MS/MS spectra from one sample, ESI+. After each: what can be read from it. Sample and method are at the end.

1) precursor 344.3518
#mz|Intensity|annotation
57.0708|8|C4H9+
58.0660|6|C3H8N+
70.0659|8|C4H8N+
88.0764|20|C4H10NO+
100.1127|16|C6H14N+
106.0869|12|C4H12NO2+
142.1594|11|C9H20N+
168.1749|5|C11H22N+ loss of C10H24O2
186.1860|5|C11H24NO+ loss of C10H22O
344.3528|100|precursor
Result: Ion formula C21H46NO2+; adduct and structure open. RT = 2.9 min.
Chance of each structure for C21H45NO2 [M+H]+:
  2-[heptadecyl(2-hydroxyethyl)amino]ethanol, CCCCCCCCCCCCCCCCCN(CCO)CCO 0.18
  other 0.82

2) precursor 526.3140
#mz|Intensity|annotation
67.0551|28|C5H7+
79.0550|26|C6H7+
81.0707|16|C6H9+
91.0550|30|C7H7+
93.0706|19|C7H9+
95.0862|10|C7H11+
105.0705|15|C8H9+
119.0861|9|C9H11+
341.3058|11|C21H41O3+ loss of C3H8NO6P
385.2746|100|C18H42O6P+ loss of C6H7NO3
Result: Ion formula C24H49NO9P+; adduct and structure open. RT = 2.9 min

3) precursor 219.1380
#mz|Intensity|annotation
55.0552|16|C4H7+ loss of C10H12O2
69.0707|5|C5H9+ loss of C9H10O2
95.0498|4|
97.1019|23|C7H13+ loss of C7H6O2
105.0342|100|C7H5O+ loss of C7H14O
219.1385|6|precursor
Result: Ion formula C14H19O2+; adduct and structure open. Likely class: Benzene and substituted derivatives. RT = 2.9 min

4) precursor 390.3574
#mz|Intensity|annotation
57.0708|6|C4H9+
70.0660|7|C4H8N+
71.0864|4|C5H11+
86.0608|14|C4H8NO+
88.0764|14|C4H10NO+
112.0765|2|C6H10NO+
114.0921|3|C6H12NO+
130.0868|9|C6H12NO2+
260.2225|8|C14H30NO3+ loss of C8H18O
390.3586|100|precursor
Result: Ion formula C22H48NO4+; adduct and structure open. RT = 2.9 min

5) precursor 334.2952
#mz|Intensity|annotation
57.0708|5|C4H9+
70.0659|8|C4H8N+
86.0608|13|C4H8NO+
88.0764|16|C4H10NO+
112.0763|3|C6H10NO+
114.0919|3|C6H12NO+
130.0867|10|C6H12NO2+
204.1600|6|C10H22NO3+ loss of C8H18O
260.2224|5|C14H30NO3+ loss of C4H10O
334.2957|100|precursor
Result: Ion formula C18H40NO4+; adduct and structure open. RT = 2.7 min

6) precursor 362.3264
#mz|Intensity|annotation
57.0708|5|C4H9+
70.0660|8|C4H8N+
86.0608|14|C4H8NO+
88.0764|16|C4H10NO+
112.0763|3|C6H10NO+
114.0919|2|C6H12NO+
130.0868|10|C6H12NO2+
204.1601|6|C10H22NO3+ loss of C10H22O
288.2540|4|C16H34NO3+ loss of C4H10O
362.3271|100|precursor
Result: Ion formula C20H44NO4+; adduct and structure open. RT = 2.8 min

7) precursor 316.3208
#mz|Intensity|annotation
57.0708|15|C4H9+
58.0660|3|C3H8N+
70.0659|9|C4H8N+
71.0863|9|C5H11+
85.1019|4|C6H13+
88.0764|16|C4H10NO+
100.1127|8|C6H14N+
106.0869|24|C4H12NO2+
142.1595|5|
316.3214|100|precursor
Result: Level 3: related to the [M+H]+ ion of Lauryldiethanolamine, CCCCCCCCCCCCN(CCO)CCO, with +C3H6 (+42.0470 Da). Formula C19H41NO2, [M+H]+. Reads as C3H6 more (longer chain). Treat the relationship as a lead only. RT = 2.8 min

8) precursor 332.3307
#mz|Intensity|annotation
58.0660|31|C3H8N+
91.0549|92|C7H7+
240.2691|22|C16H34N+ loss of C7H8
276.1599|8|
332.3319|100|precursor
Result: Ion formula C23H42N+; adduct and structure open. Likely class: Benzene and substituted derivatives. RT = 3.0 min

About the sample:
Organism: Mus musculus
Acquired on: Q Exactive Plus
This injection: material: lung tissue; extract: methanol-water then dichloromethane-methanol; health: influenza; treatment: influenza A virus infection; latitude and longitude as deposited: 35.19 N, 97.44 W; method: C8 reverse phase, positive polarity, ddMS2, Q Exactive Plus
Data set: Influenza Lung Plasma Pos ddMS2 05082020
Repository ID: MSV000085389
